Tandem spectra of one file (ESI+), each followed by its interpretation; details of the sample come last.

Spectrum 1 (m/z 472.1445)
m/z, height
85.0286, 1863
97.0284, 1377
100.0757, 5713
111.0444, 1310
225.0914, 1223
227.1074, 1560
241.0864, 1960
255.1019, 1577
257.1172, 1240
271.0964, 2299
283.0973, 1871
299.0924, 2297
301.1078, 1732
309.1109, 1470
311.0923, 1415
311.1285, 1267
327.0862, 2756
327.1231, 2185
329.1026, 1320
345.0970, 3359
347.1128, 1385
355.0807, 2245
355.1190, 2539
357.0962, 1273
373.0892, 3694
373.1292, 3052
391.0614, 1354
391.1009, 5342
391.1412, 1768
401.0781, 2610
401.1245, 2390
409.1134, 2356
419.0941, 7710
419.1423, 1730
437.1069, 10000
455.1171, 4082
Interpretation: Ion formula C20H26NO12+; adduct and structure open. Elutes at 1.5 min.
Annotated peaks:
85.0286 C4H5O2+
97.0284 C5H5O2+
111.0444 C6H7O2+
225.0914 C15H13O2+
227.1074 C15H15O2+
241.0864 C15H13O3+
255.1019 C16H15O3+
257.1172 C16H17O3+
271.0964 C16H15O4+
283.0973 C17H15O4+
299.0924 C17H15O5+
301.1078 C17H17O5+
311.0923 C18H15O5+
311.1285 C19H19O4+
327.0862 C18H15O6+
327.1231 C19H19O5+
329.1026 C18H17O6+
345.0970 C18H17O7+
347.1128 C18H19O7+
355.0807 C19H15O7+
357.0962 C19H17O7+
409.1134 C19H21O10+ loss of CH5NO2
419.1423 C17H25NO11+•
437.1069 C20H21O11+ loss of H2O + NH3

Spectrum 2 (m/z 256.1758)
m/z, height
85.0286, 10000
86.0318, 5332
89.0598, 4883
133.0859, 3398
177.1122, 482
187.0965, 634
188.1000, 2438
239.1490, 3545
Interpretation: Ion formula C10H26NO6+; adduct and structure open. This ion alone may not settle the call. Elutes at 2.5 min.
Annotated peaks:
85.0286 C4H5O2+
89.0598 C4H9O2+
133.0859 C6H13O3+
177.1122 C8H17O4+ loss of C2H9NO2
239.1490 C10H23O6+ loss of NH3

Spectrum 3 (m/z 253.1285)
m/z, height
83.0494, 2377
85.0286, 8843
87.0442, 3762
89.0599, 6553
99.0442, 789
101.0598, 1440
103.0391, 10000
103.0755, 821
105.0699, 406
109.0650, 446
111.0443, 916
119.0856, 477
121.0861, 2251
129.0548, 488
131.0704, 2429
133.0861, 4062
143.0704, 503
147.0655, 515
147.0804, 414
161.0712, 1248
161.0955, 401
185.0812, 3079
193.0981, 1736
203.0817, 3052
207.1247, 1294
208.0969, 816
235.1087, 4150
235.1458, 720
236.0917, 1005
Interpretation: Ion formula C10H21O7+; adduct and structure open. Elutes at 2.5 min.
Annotated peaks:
83.0494 C5H7O+
85.0286 C4H5O2+
87.0442 C4H7O2+
89.0599 C4H9O2+
99.0442 C5H7O2+
101.0598 C5H9O2+
103.0391 C4H7O3+
103.0755 C5H11O2+
105.0699 C8H9+
109.0650 C7H9O+
111.0443 C6H7O2+
119.0856 C9H11+
121.0861 C5H13O3+
129.0548 C6H9O3+
131.0704 C6H11O3+
133.0861 C6H13O3+
143.0704 C7H11O3+
147.0655 C6H11O4+
185.0812 C9H13O4+ loss of CH8O3

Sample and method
Source given for the study: environmental samples
Mass spectrometer: Q Exactive
Study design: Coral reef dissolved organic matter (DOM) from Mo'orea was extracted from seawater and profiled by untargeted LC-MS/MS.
Setting: coral reef, Mo'orea
Material: seawater DOM (PPL extract)
Method: Q Exactive LC-MS/MS, PPL extract
Project: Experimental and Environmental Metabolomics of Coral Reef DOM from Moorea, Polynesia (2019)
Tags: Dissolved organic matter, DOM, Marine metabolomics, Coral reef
